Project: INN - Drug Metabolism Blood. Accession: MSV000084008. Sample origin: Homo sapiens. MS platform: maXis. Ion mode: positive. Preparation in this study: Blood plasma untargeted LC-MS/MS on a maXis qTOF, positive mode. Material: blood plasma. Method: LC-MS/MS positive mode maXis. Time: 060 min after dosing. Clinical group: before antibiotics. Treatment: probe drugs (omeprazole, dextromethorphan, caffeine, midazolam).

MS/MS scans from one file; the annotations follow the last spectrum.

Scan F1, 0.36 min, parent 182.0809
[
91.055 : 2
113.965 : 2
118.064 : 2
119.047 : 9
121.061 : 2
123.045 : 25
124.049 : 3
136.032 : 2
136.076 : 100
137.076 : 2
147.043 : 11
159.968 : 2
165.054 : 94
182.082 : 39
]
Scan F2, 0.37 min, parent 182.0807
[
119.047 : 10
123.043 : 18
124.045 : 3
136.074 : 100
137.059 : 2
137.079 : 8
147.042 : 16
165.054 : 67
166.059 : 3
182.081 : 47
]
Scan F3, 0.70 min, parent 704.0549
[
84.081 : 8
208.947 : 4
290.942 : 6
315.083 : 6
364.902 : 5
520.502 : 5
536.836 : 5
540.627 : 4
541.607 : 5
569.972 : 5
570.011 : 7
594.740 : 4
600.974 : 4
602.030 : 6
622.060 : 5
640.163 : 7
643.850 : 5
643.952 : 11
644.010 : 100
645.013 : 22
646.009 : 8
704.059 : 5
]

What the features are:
F1 (182.0809): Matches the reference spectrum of Tyrosine. Formula C9H11NO3, ion [M+H]+, structure NC(Cc1ccc(O)cc1)C(=O)O.
Peaks: 123.045 C7H7O2+ (loss of C2H5NO); 136.076 C8H10NO+ (loss of CH2O2); 147.043 C9H7O2+ (loss of H2O + NH3); 165.054 C9H9O3+ (loss of NH3); 182.082 C9H12NO3+ (precursor)
F2 (182.0807): Level 2: Tyrosine | C9H11NO3 | [M+H]+ | NC(Cc1ccc(O)cc1)C(=O)O.
Peaks: 119.047 C8H7O+ (loss of CH5NO2); 123.043 C7H7O2+ (loss of C2H5NO); 136.074 C8H10NO+ (loss of CH2O2); 147.042 C9H7O2+ (loss of H2O + NH3); 165.054 C9H9O3+ (loss of NH3); 182.081 C9H12NO3+ (precursor)
F3 (704.0549): Level 4: C18H20F3N3O23 | [M+H]+.
Peaks: 84.081 C5H10N+; 644.010 C15H16F2N3O23+ (loss of C3H5F); 646.009 C15H15F3N3O22+ (loss of C3H6O); 704.059 C18H21F3N3O23+ (precursor)
